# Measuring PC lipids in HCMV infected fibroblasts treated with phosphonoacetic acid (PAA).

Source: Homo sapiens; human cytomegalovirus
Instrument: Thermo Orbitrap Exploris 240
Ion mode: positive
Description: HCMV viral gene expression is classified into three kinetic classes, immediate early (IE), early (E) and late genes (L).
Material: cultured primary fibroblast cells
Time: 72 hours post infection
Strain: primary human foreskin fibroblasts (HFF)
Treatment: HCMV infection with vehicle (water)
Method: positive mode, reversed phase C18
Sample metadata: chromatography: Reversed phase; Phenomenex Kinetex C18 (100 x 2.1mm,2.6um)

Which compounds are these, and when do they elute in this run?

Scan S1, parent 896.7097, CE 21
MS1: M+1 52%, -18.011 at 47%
**++++ (> 50 %)** 896.7147 [C52H99NO8P+ (precursor)],184.0733 [C5H15NO4P+]
**++ (5–20 %)** 207.9981
-> Level 3: PC 44:3 | C52H98NO8P | [M+H]+. RT = 562 s

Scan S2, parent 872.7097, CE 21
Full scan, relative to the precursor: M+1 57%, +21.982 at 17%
**++++ (> 50 %)** 872.7103 [C50H99NO8P+ (precursor)],184.0733 [C5H15NO4P+]
**++ (5–20 %)** 687.6291 [C45H83O4+ (C5H16NO4P lost)]
**+ (≤ 5 %)** 209.2015
-> Level 3: PC 42:1 | C50H98NO8P | [M+H]+. Sum composition; the individual chains are not resolved. RT = 589 s

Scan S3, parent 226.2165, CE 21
**++++ (> 50 %)** 226.2167 [C14H28NO+ (precursor)]
**++ (5–20 %)** 154.1593 [C10H20N+ (C4H8O lost)],126.1277 [C8H16N+ (C6H12O lost)],86.0965 [C5H12N+ (C9H16O lost)]
**+ (≤ 5 %)** 166.1591 [C11H20N+ (C3H8O lost)],104.9014,102.1279 [C6H16N+ (C8H12O lost)],100.1123 [C6H14N+ (C8H14O lost)],91.9894,72.0808 [C4H10N+ (C10H18O lost)],62.0035
-> Best ion formula, uncertain: C14H28NO+. RT = 602 s

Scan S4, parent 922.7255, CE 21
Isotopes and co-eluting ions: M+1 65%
**++++ (> 50 %)** 922.7257 [C54H101NO8P+ (precursor)],184.0733 [C5H15NO4P+]
**+ (≤ 5 %)** 739.6525,146.9822
-> [M+H]+ of PC 46:4, C54H100NO8P. RT = 580 s

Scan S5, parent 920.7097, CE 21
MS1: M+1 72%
**++++ (> 50 %)** 920.7105 [C54H99NO8P+ (precursor)],184.0733 [C5H15NO4P+]
**++ (5–20 %)** 203.0852 [C16H11+]
-> Fragments are those of a phosphatidylcholine. Mass fits PC 46:5, C54H98NO8P, as [M+H]+. Sum composition; the individual chains are not resolved. RT = 562 s

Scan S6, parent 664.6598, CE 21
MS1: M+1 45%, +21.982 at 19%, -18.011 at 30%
**++++ (> 50 %)** 646.6492 [C43H84NO2+ (H2O lost)],608.3938,552.3314,496.2690
**+++ (20–50 %)** 495.2654,264.2686 [C18H34N+]
**++ (5–20 %)** 664.6580 [C43H86NO3+ (precursor)],609.3976,607.3886,553.3333,551.3283,440.2058,282.2790 [C18H36NO+],203.0855
-> [M+H]+ of Cer 18:1;O2/25:0, C43H85NO3 (rule-based lipid annotation). Double-bond positions are not determined. RT = 571 s

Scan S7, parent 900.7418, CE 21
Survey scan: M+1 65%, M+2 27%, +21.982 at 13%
**++++ (> 50 %)** 900.7415 [C52H103NO8P+ (precursor)],184.0733 [C5H15NO4P+]
**+ (≤ 5 %)** 203.0851
-> [M+H]+ of PC 44:1, C52H102NO8P. RT = 610 s

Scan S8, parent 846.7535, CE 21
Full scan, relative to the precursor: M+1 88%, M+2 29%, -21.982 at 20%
**++++ (> 50 %)** 846.7543 [C53H100NO6+ (precursor)],575.5030 [C37H67O4+]
**+++ (20–50 %)** 547.4714 [C35H63O4+]
**++ (5–20 %)** 601.5192 [C39H69O4+]
**+ (≤ 5 %)** 710.1730,661.6096,657.3580,603.5347 [C39H71O4+],576.5046,573.4891,549.4873 [C35H65O4+],414.9938,265.2520,237.2212 [C16H29O+]
-> triacylglycerol; TG 50:3; C53H96O6; [M+NH4]+. Sum composition; the individual chains are not resolved. RT = 690 s

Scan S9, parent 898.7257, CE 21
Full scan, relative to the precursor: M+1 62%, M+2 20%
**++++ (> 50 %)** 898.7261 [C52H101NO8P+ (precursor)],184.0733 [C5H15NO4P+]
-> Ion C52H101NO8P+, likely [M+H]+ of C52H100NO8P; structure open. Class: Glycerophospholipids. RT = 593 s

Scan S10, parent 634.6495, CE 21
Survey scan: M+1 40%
**++++ (> 50 %)** 634.6488 [C42H84NO2+ (precursor)]
**+++ (20–50 %)** 616.6385 [C42H82NO+ (H2O lost)],266.2842 [C18H36N+]
**++ (5–20 %)** 368.3888 [C24H50NO+],284.2949 [C18H38NO+]
**+ (≤ 5 %)** 617.6470,97.1012
-> Composition C42H84NO2+; not identified further. RT = 567 s

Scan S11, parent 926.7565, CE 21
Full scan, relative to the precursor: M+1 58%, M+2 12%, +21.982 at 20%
**++++ (> 50 %)** 926.7565 [C54H105NO8P+ (precursor)],184.0732 [C5H15NO4P+]
-> phosphatidylcholine; PC 46:2; C54H104NO8P; [M+H]+. RT = 621 s

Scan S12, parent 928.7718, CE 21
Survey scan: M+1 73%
**++++ (> 50 %)** 928.7720 [C54H107NO8P+ (precursor)],184.0733 [C5H15NO4P+]
-> Lipid: PC 46:1 (C54H106NO8P, [M+H]+). Only the total of carbons and double bonds is known. RT = 639 s

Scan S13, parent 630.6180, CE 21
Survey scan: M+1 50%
**++++ (> 50 %)** 630.6175 [C42H80NO2+ (precursor)]
**+++ (20–50 %)** 612.6072 [C42H78NO+ (H2O lost)]
**++ (5–20 %)** 390.3731 [C26H48NO+]
**+ (≤ 5 %)** 613.6087,264.2682 [C18H34N+],67.0542
-> Composition C42H80NO2+; not identified further. RT = 612 s

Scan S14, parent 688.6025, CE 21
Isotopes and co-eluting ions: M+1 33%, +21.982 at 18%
**++++ (> 50 %)** 369.3518 [C27H45+]
**++ (5–20 %)** 603.4436,522.2829,475.3053,470.7389,446.0425,433.7988,386.8349,234.8457,214.0007,185.8344,151.0959,136.8359,133.0858
-> [M+NH4]+ of CE 20:5, C47H74O2 (rule-based lipid annotation). RT = 691 s

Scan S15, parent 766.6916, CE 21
**++++ (> 50 %)** 102.1277
**+++ (20–50 %)** 766.6907 [C47H92NO6+ (precursor)],521.4577 [C33H61O4+],103.1312
**++ (5–20 %)** 549.4862 [C35H65O4+],495.4394 [C31H59O4+],493.4247 [C31H57O4+],467.4088 [C29H55O4+]
**+ (≤ 5 %)** 577.5201 [C37H69O4+ (C10H23NO2 lost)],104.1072,88.1121
-> Composition C47H92NO6+; not identified further. Class: Glycerolipids. RT = 654 s

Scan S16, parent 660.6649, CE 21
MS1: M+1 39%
**++++ (> 50 %)** 660.6652 [C44H86NO2+ (precursor)],264.2686 [C18H34N+]
**++ (5–20 %)** 642.6543 [C44H84NO+ (H2O lost)],282.2791 [C18H36NO+],252.2686 [C17H34N+]
**+ (≤ 5 %)** 643.5887,630.6544
-> Composition C44H86NO2+; not identified further. Class: Sphingolipids. RT = 586 s

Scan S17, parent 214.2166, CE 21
**++++ (> 50 %)** 214.2166 [C13H28NO+ (precursor)]
**+++ (20–50 %)** 154.1591 [C10H20N+ (C3H8O lost)]
**++ (5–20 %)** 158.0271
**+ (≤ 5 %)** 141.0005,115.9368
-> Ion C13H28NO+, likely [M+H]+ of C13H27NO; structure open. RT = 577 s

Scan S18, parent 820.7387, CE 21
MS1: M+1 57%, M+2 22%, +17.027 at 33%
**++++ (> 50 %)** 820.7383 [C51H98NO6+ (precursor)],549.4875 [C35H65O4+]
**+++ (20–50 %)** 575.5031 [C37H67O4+],521.4563 [C33H61O4+]
**++ (5–20 %)** 603.5342 [C39H71O4+],577.5178 [C37H69O4+],547.4715 [C35H63O4+]
**+ (≤ 5 %)** 550.4928,413.2653,265.2520,237.2208 [C16H29O+],123.1172,109.1013 [C8H13+],95.0855 [C7H11+]
-> triacylglycerol; TG 48:2; C51H94O6; [M+NH4]+. RT = 684 s

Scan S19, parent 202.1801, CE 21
**++++ (> 50 %)** 202.1801 [C11H24NO2+ (precursor)],184.1698 [C11H22NO+ (H2O lost)],170.1539 [C10H20NO+ (CH4O lost)]
**+++ (20–50 %)** 200.0628
**++ (5–20 %)** 176.8014,139.1013,112.1121 [C7H14N+ (C4H10O2 lost)]
-> Ion C11H24NO2+, likely [M+H]+ of C11H23NO2; structure open. RT = 594 s.
Structure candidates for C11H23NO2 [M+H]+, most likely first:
- 11-aminoundecanoicacid, NCCCCCCCCCCC(=O)O 11%
- something else 89%

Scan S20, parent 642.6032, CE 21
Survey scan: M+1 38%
**++++ (> 50 %)** 607.5657 [C39H75O4+ (H2O + NH3 lost)]
**+++ (20–50 %)** 341.3052 [C21H41O3+]
**++ (5–20 %)** 608.5628 [C38H74NO4+ (CH6O lost)]
**+ (≤ 5 %)** 418.8022,265.2716
-> Level 3: DG 18:0_18:0 | C39H76O5 | [M+NH4]+. The spectrum gives chain length, not branching or attachment site. RT = 563 s

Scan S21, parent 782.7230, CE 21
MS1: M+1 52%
**++++ (> 50 %)** 782.7219 [C48H96NO6+ (precursor)],537.4863 [C34H65O4+],523.4712 [C33H63O4+],509.4562 [C32H61O4+]
**++ (5–20 %)** 444.7863,425.4310,397.0144,317.7913,294.2768,196.2113,184.0734 [C9H12O4+•],159.9514,102.1275
-> Composition C48H96NO6+; not identified further. Class: Glycerolipids. RT = 689 s

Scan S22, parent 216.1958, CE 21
**++++ (> 50 %)** 216.1953 [C12H26NO2+ (precursor)],198.1853 [C12H24NO+ (H2O lost)],184.1696 [C11H22NO+ (CH4O lost)]
**++ (5–20 %)** 146.0521,126.1278 [C8H16N+ (C4H10O2 lost)],71.1007
-> Ion C12H26NO2+, likely [M+H]+ of C12H25NO2; structure open. RT = 617 s

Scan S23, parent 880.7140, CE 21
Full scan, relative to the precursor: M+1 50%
**++++ (> 50 %)** 880.7034,184.0732 [C5H15NO4P+]
**++ (5–20 %)** 837.6353,739.6568,717.6756 [C47H89O4+ (C5H10NO3P lost)],164.0084,120.9660
**+ (≤ 5 %)** 619.4766,574.5048,522.3481,382.8702,311.1808,299.8344,193.2338
-> [M+H]+ of PC O-44:4, C52H98NO7P (rule-based lipid annotation). RT = 578 s

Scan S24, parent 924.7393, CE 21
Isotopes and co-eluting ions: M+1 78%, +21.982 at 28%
**++++ (> 50 %)** 924.7426 [C54H103NO8P+ (precursor)],184.0734 [C5H15NO4P+]
**+ (≤ 5 %)** 127.9422
-> Level 3: PC 46:3 | C54H102NO8P | [M+H]+. Sum composition; the individual chains are not resolved. RT = 598 s
